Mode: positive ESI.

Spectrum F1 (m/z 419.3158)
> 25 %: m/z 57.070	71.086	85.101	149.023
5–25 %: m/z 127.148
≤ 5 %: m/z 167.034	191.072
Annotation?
C26H43O4+ fits the precursor and fragments; [M+H]+ of C26H42O4. Structure not assigned.
Peak assignments: m/z 149.023 C8H5O3+ | m/z 127.148 C9H19+ | m/z 85.101 C6H13+ | m/z 71.086 C5H11+ | m/z 57.070 C4H9+

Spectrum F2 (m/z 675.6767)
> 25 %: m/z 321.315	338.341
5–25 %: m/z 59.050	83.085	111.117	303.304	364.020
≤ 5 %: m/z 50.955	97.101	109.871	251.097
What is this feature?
Composition C44H87N2O2+; not identified further. Confidence 0.98.
Peak assignments: m/z 338.341 C22H44NO+ | m/z 321.315 C22H41O+ | m/z 303.304 C22H39+ | m/z 111.117 C8H15+ | m/z 97.101 C7H13+ | m/z 83.085 C6H11+ | m/z 59.050 C3H7O+

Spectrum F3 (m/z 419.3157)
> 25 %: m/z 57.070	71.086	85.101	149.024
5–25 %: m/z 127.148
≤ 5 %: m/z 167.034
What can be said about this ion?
Formula only (level 4): ion C26H43O4+; adduct uncertain.
Peak assignments: m/z 167.034 C8H7O4+ | m/z 149.024 C8H5O3+ | m/z 127.148 C9H19+ | m/z 85.101 C6H13+ | m/z 71.086 C5H11+ | m/z 57.070 C4H9+

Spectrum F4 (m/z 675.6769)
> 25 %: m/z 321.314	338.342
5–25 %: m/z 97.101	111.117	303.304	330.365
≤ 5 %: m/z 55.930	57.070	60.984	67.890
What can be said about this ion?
Composition C44H87N2O2+; not identified further. Confidence 0.98.
Peak assignments: m/z 338.342 C22H44NO+ | m/z 321.314 C22H41O+ | m/z 303.304 C22H39+ | m/z 111.117 C8H15+ | m/z 97.101 C7H13+ | m/z 57.070 C4H9+

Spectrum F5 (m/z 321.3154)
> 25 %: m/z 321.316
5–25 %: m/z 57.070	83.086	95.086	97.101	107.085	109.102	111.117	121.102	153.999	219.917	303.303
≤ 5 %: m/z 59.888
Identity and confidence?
Composition C22H41O+; not identified further. Confidence 0.99.
Peak assignments: m/z 321.316 C22H41O+ precursor | m/z 121.102 C9H13+ | m/z 111.117 C8H15+ | m/z 109.102 C8H13+ | m/z 107.085 C8H11+ | m/z 97.101 C7H13+ | m/z 95.086 C7H11+ | m/z 83.086 C6H11+ | m/z 57.070 C4H9+

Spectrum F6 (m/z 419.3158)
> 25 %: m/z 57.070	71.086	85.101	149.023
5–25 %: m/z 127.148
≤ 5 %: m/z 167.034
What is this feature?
The ion is best explained as C26H43O4+.
Peak assignments: m/z 167.034 C8H7O4+ | m/z 149.023 C8H5O3+ | m/z 127.148 C9H19+ | m/z 85.101 C6H13+ | m/z 71.086 C5H11+ | m/z 57.070 C4H9+

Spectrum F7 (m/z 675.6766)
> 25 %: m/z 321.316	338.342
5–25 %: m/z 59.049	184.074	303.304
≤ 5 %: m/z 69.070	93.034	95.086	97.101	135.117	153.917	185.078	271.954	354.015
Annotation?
Composition C44H87N2O2+; not identified further. Confidence 0.98.
Peak assignments: m/z 338.342 C22H44NO+ | m/z 321.316 C22H41O+ | m/z 303.304 C22H39+ | m/z 135.117 C10H15+ | m/z 97.101 C7H13+ | m/z 95.086 C7H11+ | m/z 93.034 C6H5O+ | m/z 69.070 C5H9+ | m/z 59.049 C3H7O+

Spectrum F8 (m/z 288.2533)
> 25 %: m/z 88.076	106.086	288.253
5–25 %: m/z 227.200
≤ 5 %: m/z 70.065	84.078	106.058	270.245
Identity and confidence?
Lauryl diethanolamide, C16H33NO3, [M+H]+, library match (level 2). SMILES CCCCCCCCCCCC(=O)N(CCO)CCO Branching and double-bond position are not determined by this spectrum.
Peak assignments: m/z 288.253 C16H34NO3+ precursor | m/z 227.200 C14H27O2+ | m/z 106.086 C4H12NO2+ | m/z 88.076 C4H10NO+ | m/z 70.065 C4H8N+

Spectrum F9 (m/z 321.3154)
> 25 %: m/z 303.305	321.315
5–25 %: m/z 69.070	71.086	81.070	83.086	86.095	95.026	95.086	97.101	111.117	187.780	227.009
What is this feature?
Precursor ion composition C22H41O+; no structure assigned.
Peak assignments: m/z 321.315 C22H41O+ precursor | m/z 303.305 C22H39+ | m/z 111.117 C8H15+ | m/z 97.101 C7H13+ | m/z 95.086 C7H11+ | m/z 83.086 C6H11+ | m/z 81.070 C6H9+ | m/z 71.086 C5H11+ | m/z 69.070 C5H9+

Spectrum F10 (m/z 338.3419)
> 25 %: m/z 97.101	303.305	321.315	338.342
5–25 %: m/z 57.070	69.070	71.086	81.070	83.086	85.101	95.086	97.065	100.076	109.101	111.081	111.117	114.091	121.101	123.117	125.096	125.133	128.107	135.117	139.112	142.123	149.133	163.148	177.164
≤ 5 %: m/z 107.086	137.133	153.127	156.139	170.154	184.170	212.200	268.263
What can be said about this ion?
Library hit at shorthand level: FA 22:1 amide | C22H43NO | [M+H]+.
Peak assignments: m/z 338.342 C22H44NO+ precursor | m/z 321.315 C22H41O+ | m/z 303.305 C22H39+ | m/z 212.200 C13H26NO+ | m/z 184.170 C11H22NO+ | m/z 177.164 C13H21+ | m/z 170.154 C10H20NO+ | m/z 163.148 C12H19+ | m/z 156.139 C9H18NO+ | m/z 149.133 C11H17+ | m/z 142.123 C8H16NO+ | m/z 139.112 C9H15O+ | m/z 137.133 C10H17+ | m/z 135.117 C10H15+ | m/z 128.107 C7H14NO+ | m/z 125.133 C9H17+ | m/z 125.096 C8H13O+ | m/z 123.117 C9H15+ | m/z 121.101 C9H13+ | m/z 114.091 C6H12NO+ | m/z 111.117 C8H15+ | m/z 111.081 C7H11O+ | m/z 109.101 C8H13+ | m/z 107.086 C8H11+ | m/z 100.076 C5H10NO+ | m/z 97.101 C7H13+ | m/z 97.065 C6H9O+ | m/z 95.086 C7H11+ | m/z 85.101 C6H13+ | m/z 83.086 C6H11+ | m/z 81.070 C6H9+ | m/z 71.086 C5H11+ | m/z 69.070 C5H9+ | m/z 57.070 C4H9+

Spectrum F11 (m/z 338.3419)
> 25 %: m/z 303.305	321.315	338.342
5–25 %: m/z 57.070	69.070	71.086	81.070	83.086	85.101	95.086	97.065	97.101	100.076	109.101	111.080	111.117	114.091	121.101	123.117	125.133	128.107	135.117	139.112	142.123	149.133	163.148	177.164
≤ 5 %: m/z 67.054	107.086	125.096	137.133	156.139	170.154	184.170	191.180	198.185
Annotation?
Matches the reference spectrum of FA 22:1 amide: C22H43NO, ion [M+H]+.
Peak assignments: m/z 338.342 C22H44NO+ precursor | m/z 321.315 C22H41O+ | m/z 303.305 C22H39+ | m/z 198.185 C12H24NO+ | m/z 184.170 C11H22NO+ | m/z 177.164 C13H21+ | m/z 170.154 C10H20NO+ | m/z 163.148 C12H19+ | m/z 156.139 C9H18NO+ | m/z 149.133 C11H17+ | m/z 142.123 C8H16NO+ | m/z 139.112 C9H15O+ | m/z 137.133 C10H17+ | m/z 135.117 C10H15+ | m/z 128.107 C7H14NO+ | m/z 125.133 C9H17+ | m/z 125.096 C8H13O+ | m/z 123.117 C9H15+ | m/z 121.101 C9H13+ | m/z 114.091 C6H12NO+ | m/z 111.117 C8H15+ | m/z 111.080 C7H11O+ | m/z 109.101 C8H13+ | m/z 107.086 C8H11+ | m/z 100.076 C5H10NO+ | m/z 97.101 C7H13+ | m/z 97.065 C6H9O+ | m/z 95.086 C7H11+ | m/z 85.101 C6H13+ | m/z 83.086 C6H11+ | m/z 81.070 C6H9+ | m/z 71.086 C5H11+ | m/z 69.070 C5H9+ | m/z 67.054 C5H7+ | m/z 57.070 C4H9+

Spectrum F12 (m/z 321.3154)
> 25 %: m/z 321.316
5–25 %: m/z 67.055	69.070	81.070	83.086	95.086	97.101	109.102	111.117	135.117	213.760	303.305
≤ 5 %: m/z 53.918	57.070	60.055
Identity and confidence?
Composition C22H41O+; not identified further. Confidence 0.99.
Peak assignments: m/z 321.316 C22H41O+ precursor | m/z 303.305 C22H39+ | m/z 135.117 C10H15+ | m/z 111.117 C8H15+ | m/z 109.102 C8H13+ | m/z 97.101 C7H13+ | m/z 95.086 C7H11+ | m/z 83.086 C6H11+ | m/z 81.070 C6H9+ | m/z 69.070 C5H9+ | m/z 67.055 C5H7+ | m/z 57.070 C4H9+

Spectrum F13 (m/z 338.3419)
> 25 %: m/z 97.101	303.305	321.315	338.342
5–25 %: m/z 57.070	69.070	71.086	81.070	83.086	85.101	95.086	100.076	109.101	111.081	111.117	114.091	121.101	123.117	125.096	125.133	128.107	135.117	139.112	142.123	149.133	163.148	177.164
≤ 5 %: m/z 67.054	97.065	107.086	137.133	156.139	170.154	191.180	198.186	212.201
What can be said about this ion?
FA 22:1 amide, C22H43NO, [M+H]+ (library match).
Peak assignments: m/z 338.342 C22H44NO+ precursor | m/z 321.315 C22H41O+ | m/z 303.305 C22H39+ | m/z 212.201 C13H26NO+ | m/z 198.186 C12H24NO+ | m/z 177.164 C13H21+ | m/z 170.154 C10H20NO+ | m/z 163.148 C12H19+ | m/z 156.139 C9H18NO+ | m/z 149.133 C11H17+ | m/z 142.123 C8H16NO+ | m/z 139.112 C9H15O+ | m/z 137.133 C10H17+ | m/z 135.117 C10H15+ | m/z 128.107 C7H14NO+ | m/z 125.133 C9H17+ | m/z 125.096 C8H13O+ | m/z 123.117 C9H15+ | m/z 121.101 C9H13+ | m/z 114.091 C6H12NO+ | m/z 111.117 C8H15+ | m/z 111.081 C7H11O+ | m/z 109.101 C8H13+ | m/z 107.086 C8H11+ | m/z 100.076 C5H10NO+ | m/z 97.101 C7H13+ | m/z 97.065 C6H9O+ | m/z 95.086 C7H11+ | m/z 85.101 C6H13+ | m/z 83.086 C6H11+ | m/z 81.070 C6H9+ | m/z 71.086 C5H11+ | m/z 69.070 C5H9+ | m/z 67.054 C5H7+ | m/z 57.070 C4H9+

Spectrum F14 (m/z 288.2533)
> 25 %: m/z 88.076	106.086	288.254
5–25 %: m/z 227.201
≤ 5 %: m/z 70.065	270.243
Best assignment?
C16H33NO3, seen as [M+H]+. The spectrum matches Lauryl diethanolamide, CCCCCCCCCCCC(=O)N(CCO)CCO (MSI level 2). Chain isomers are possible.
Peak assignments: m/z 288.254 C16H34NO3+ precursor | m/z 270.243 C16H32NO2+ | m/z 227.201 C14H27O2+ | m/z 106.086 C4H12NO2+ | m/z 88.076 C4H10NO+ | m/z 70.065 C4H8N+

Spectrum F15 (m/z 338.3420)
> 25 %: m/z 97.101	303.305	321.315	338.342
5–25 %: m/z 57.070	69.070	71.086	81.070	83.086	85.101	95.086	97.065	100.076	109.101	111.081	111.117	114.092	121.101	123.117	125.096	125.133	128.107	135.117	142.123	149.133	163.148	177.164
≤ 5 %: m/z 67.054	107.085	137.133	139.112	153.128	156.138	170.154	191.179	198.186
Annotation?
[M+H]+ of FA 22:1 amide, C22H43NO; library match, given at the level the spectrum supports.
Peak assignments: m/z 338.342 C22H44NO+ precursor | m/z 321.315 C22H41O+ | m/z 303.305 C22H39+ | m/z 198.186 C12H24NO+ | m/z 177.164 C13H21+ | m/z 170.154 C10H20NO+ | m/z 163.148 C12H19+ | m/z 156.138 C9H18NO+ | m/z 149.133 C11H17+ | m/z 142.123 C8H16NO+ | m/z 139.112 C9H15O+ | m/z 137.133 C10H17+ | m/z 135.117 C10H15+ | m/z 128.107 C7H14NO+ | m/z 125.133 C9H17+ | m/z 125.096 C8H13O+ | m/z 123.117 C9H15+ | m/z 121.101 C9H13+ | m/z 114.092 C6H12NO+ | m/z 111.117 C8H15+ | m/z 111.081 C7H11O+ | m/z 109.101 C8H13+ | m/z 107.085 C8H11+ | m/z 100.076 C5H10NO+ | m/z 97.101 C7H13+ | m/z 97.065 C6H9O+ | m/z 95.086 C7H11+ | m/z 85.101 C6H13+ | m/z 83.086 C6H11+ | m/z 81.070 C6H9+ | m/z 71.086 C5H11+ | m/z 69.070 C5H9+ | m/z 67.054 C5H7+ | m/z 57.070 C4H9+

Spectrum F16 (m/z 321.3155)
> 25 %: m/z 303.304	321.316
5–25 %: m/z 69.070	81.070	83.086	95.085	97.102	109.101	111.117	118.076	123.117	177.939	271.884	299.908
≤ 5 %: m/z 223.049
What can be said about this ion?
Composition C22H41O+; not identified further. Confidence 0.99.
Peak assignments: m/z 321.316 C22H41O+ precursor | m/z 303.304 C22H39+ | m/z 123.117 C9H15+ | m/z 111.117 C8H15+ | m/z 109.101 C8H13+ | m/z 97.102 C7H13+ | m/z 95.085 C7H11+ | m/z 83.086 C6H11+ | m/z 81.070 C6H9+ | m/z 69.070 C5H9+

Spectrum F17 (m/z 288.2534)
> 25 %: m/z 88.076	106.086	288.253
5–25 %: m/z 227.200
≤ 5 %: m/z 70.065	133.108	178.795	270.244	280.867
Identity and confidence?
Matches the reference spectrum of Lauryl diethanolamide. Formula C16H33NO3, ion [M+H]+, structure CCCCCCCCCCCC(=O)N(CCO)CCO. Branching and double-bond position are not determined by this spectrum.
Peak assignments: m/z 288.253 C16H34NO3+ precursor | m/z 270.244 C16H32NO2+ | m/z 227.200 C14H27O2+ | m/z 106.086 C4H12NO2+ | m/z 88.076 C4H10NO+ | m/z 70.065 C4H8N+

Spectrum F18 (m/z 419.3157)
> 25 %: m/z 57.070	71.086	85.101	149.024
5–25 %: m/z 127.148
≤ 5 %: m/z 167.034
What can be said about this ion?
Precursor ion composition C26H43O4+; no structure assigned.
Peak assignments: m/z 167.034 C8H7O4+ | m/z 149.024 C8H5O3+ | m/z 127.148 C9H19+ | m/z 85.101 C6H13+ | m/z 71.086 C5H11+ | m/z 57.070 C4H9+

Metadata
Sample origin: Homo sapiens
MS platform: Thermo Q Exactive Orbitrap
Genotype: wild type control
Material: prostate cancer cells
Strain: 22Rv1
Extract: butanol-methanol 1:1
Sample: condition: 22rv1_CTL; chromatography: Reversed phase; Acquity CSH C18 (100 x 2.1mm, 1.7um)
Dataset: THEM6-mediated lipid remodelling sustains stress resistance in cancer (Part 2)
